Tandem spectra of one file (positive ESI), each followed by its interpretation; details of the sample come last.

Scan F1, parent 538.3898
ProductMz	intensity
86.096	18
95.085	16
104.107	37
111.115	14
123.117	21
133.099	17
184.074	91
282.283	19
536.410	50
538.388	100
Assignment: lysophosphatidylcholine; LPC 19:0; C27H56NO7P; [M+H]+. Retention time: 9.3 min.
Peaks: 538.388 = C27H57NO7P+ precursor; 184.074 = C5H15NO4P+; 123.117 = C9H15+; 104.107 = C5H14NO+; 95.085 = C7H11+; 86.096 = C5H12N+

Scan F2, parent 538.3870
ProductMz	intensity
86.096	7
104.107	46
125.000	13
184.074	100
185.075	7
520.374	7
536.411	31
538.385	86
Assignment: [M+H]+ of LPC 19:0, C27H56NO7P (rule-based lipid annotation). Retention time: 9.2 min.
Peaks: 538.385 = C27H57NO7P+ precursor; 184.074 = C5H15NO4P+; 125.000 = C2H6O4P+; 104.107 = C5H14NO+; 86.096 = C5H12N+

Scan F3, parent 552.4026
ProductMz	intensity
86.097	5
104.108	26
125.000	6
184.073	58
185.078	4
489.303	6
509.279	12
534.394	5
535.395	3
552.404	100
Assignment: Lipid: LPC 20:0 (C28H58NO7P, [M+H]+). Retention time: 9.7 min.
Peaks: 552.404 = C28H59NO7P+ precursor; 534.394 = C28H57NO6P+; 184.073 = C5H15NO4P+; 125.000 = C2H6O4P+; 104.108 = C5H14NO+; 86.097 = C5H12N+

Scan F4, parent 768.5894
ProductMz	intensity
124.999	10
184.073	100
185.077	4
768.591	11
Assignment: Lipid: PC O-36:4 (C44H82NO7P, [M+H]+). Retention time: 9.8 min.
Peaks: 768.591 = C44H83NO7P+ precursor; 184.073 = C5H15NO4P+; 124.999 = C2H6O4P+

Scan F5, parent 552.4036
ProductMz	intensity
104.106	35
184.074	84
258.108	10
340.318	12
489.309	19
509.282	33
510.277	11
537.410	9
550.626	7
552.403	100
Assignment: [M+H]+ of LPC 20:0, C28H58NO7P (rule-based lipid annotation). Retention time: 9.7 min.
Peaks: 552.403 = C28H59NO7P+ precursor; 184.074 = C5H15NO4P+; 104.106 = C5H14NO+

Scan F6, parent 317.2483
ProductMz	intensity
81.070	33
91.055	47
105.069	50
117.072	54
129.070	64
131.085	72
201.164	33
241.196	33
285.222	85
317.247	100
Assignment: The ion is C21H33O2+. Retention time: 9.4 min.
Peaks: 317.247 = C21H33O2+ precursor; 285.222 = C20H29O+; 201.164 = C15H21+; 131.085 = C10H11+; 129.070 = C10H9+; 105.069 = C8H9+; 91.055 = C7H7+; 81.070 = C6H9+

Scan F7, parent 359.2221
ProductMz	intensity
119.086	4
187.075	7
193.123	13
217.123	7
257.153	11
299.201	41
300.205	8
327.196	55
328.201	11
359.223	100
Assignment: Ion C22H31O4+, likely [M+H]+ of C22H30O4; structure open. Retention time: 9.2 min.
Peaks: 359.223 = C22H31O4+ precursor; 327.196 = C21H27O3+; 299.201 = C20H27O2+; 257.153 = C17H21O2+; 217.123 = C14H17O2+; 193.123 = C12H17O2+; 187.075 = C12H11O2+; 119.086 = C9H11+
Structure candidates for C22H30O4 [M+H]+, most likely first: CCCCCc1cc(O)c2c(c1)OC(C)(C)C1=CCCC(C(=O)OC)C12, p=10%; C=C(C(=O)OC)C1CCC(C)=CC1c1c(O)cc(CCCCC)cc1O, p=7%; CCCCCc1cc(O)c2c(c1)OC(C)(C)C1CCC(C(=O)OC)=CC21 (in silico), p=5%; other, p=78%

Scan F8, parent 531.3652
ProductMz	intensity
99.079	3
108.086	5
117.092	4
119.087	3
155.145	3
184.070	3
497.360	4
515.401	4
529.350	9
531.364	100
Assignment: Not annotated. Retention time: 9.8 min.

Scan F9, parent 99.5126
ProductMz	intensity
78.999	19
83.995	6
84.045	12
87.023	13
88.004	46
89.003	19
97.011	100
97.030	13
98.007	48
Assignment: No confident match or formula. Retention time: 9.8 min.

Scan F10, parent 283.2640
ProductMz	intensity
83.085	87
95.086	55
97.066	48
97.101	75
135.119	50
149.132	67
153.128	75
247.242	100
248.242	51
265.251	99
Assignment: The ion is C18H35O2+. Retention time: 10.7 min.
Peaks: 265.251 = C18H33O+; 247.242 = C18H31+; 153.128 = C10H17O+; 149.132 = C11H17+; 97.101 = C7H13+; 95.086 = C7H11+; 83.085 = C6H11+

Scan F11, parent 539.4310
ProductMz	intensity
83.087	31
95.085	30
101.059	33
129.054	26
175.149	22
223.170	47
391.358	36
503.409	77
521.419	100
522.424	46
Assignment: Ion C32H59O6+, likely [M+H]+ of C32H58O6; structure open. Retention time: 10.7 min.
Peaks: 521.419 = C32H57O5+; 503.409 = C32H55O4+; 391.358 = C26H47O2+; 223.170 = C14H23O2+; 129.054 = C6H9O3+; 101.059 = C5H9O2+; 95.085 = C7H11+

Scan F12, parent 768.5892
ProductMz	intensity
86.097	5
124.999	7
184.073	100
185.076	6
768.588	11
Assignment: Lipid: PC O-36:4 (C44H82NO7P, [M+H]+). Retention time: 9.5 min.
Peaks: 768.588 = C44H83NO7P+ precursor; 184.073 = C5H15NO4P+; 124.999 = C2H6O4P+; 86.097 = C5H12N+

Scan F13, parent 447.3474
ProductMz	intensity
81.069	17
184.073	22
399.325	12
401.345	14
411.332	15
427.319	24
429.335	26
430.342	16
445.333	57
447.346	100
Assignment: Formula only (level 4): ion C28H47O4+; adduct uncertain. Retention time: 10.4 min.
Peaks: 447.346 = C28H47O4+ precursor; 430.342 = C28H46O3+•; 429.335 = C28H45O3+; 399.325 = C27H43O2+; 184.073 = C9H12O4+•; 81.069 = C6H9+

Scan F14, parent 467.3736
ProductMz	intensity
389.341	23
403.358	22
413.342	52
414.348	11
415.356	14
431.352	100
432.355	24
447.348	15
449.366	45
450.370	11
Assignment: The ion is C28H51O5+. Retention time: 9.9 min.
Peaks: 431.352 = C28H47O3+; 413.342 = C28H45O2+; 403.358 = C27H47O2+; 389.341 = C26H45O2+

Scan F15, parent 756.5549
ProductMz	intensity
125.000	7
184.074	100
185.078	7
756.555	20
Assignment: Ion C42H79NO8P+, likely [M+H]+ of C42H78NO8P; structure open. Class: Glycerophospholipids. Retention time: 10.0 min.
Peaks: 756.555 = C42H79NO8P+ precursor; 184.074 = C5H15NO4P+; 125.000 = C2H6O4P+

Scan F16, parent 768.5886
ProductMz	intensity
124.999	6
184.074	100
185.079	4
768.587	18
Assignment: Level 3: PC O-36:4 | C44H82NO7P | [M+H]+. Retention time: 9.8 min.
Peaks: 768.587 = C44H83NO7P+ precursor; 184.074 = C5H15NO4P+; 124.999 = C2H6O4P+

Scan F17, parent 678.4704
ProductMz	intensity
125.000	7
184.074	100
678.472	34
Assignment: The ion is C35H69NO9P+. Class: Glycerophospholipids. Retention time: 10.2 min.
Peaks: 678.472 = C35H69NO9P+ precursor; 184.074 = C5H15NO4P+; 125.000 = C2H6O4P+

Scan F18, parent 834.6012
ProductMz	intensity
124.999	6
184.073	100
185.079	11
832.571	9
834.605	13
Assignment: [M+H]+ of PC 40:6, C48H84NO8P. Retention time: 9.2 min.
Peaks: 834.605 = C48H85NO8P+ precursor; 184.073 = C5H15NO4P+; 124.999 = C2H6O4P+

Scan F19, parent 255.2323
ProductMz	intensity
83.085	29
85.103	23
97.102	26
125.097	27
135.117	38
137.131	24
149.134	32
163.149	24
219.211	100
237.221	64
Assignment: The ion is C16H31O2+. Retention time: 9.8 min.
Peaks: 237.221 = C16H29O+; 219.211 = C16H27+; 135.117 = C10H15+; 125.097 = C8H13O+; 97.102 = C7H13+; 83.085 = C6H11+

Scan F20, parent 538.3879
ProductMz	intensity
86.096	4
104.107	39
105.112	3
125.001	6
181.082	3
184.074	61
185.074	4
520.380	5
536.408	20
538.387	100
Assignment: LPC 19:0, C27H56NO7P, [M+H]+; lysophosphatidylcholine by its class-specific fragments. Retention time: 9.2 min.
Peaks: 538.387 = C27H57NO7P+ precursor; 184.074 = C5H15NO4P+; 104.107 = C5H14NO+; 86.096 = C5H12N+

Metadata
Source: Homo sapiens
Acquired on: maXis 4G
Study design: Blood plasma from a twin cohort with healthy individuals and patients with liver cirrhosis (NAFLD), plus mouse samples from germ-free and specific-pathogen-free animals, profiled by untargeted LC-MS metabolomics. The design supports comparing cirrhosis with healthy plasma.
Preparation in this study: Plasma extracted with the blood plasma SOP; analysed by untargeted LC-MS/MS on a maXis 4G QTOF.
Material: blood plasma
Clinical group: healthy
Data set: Nobel twin study blood plasma
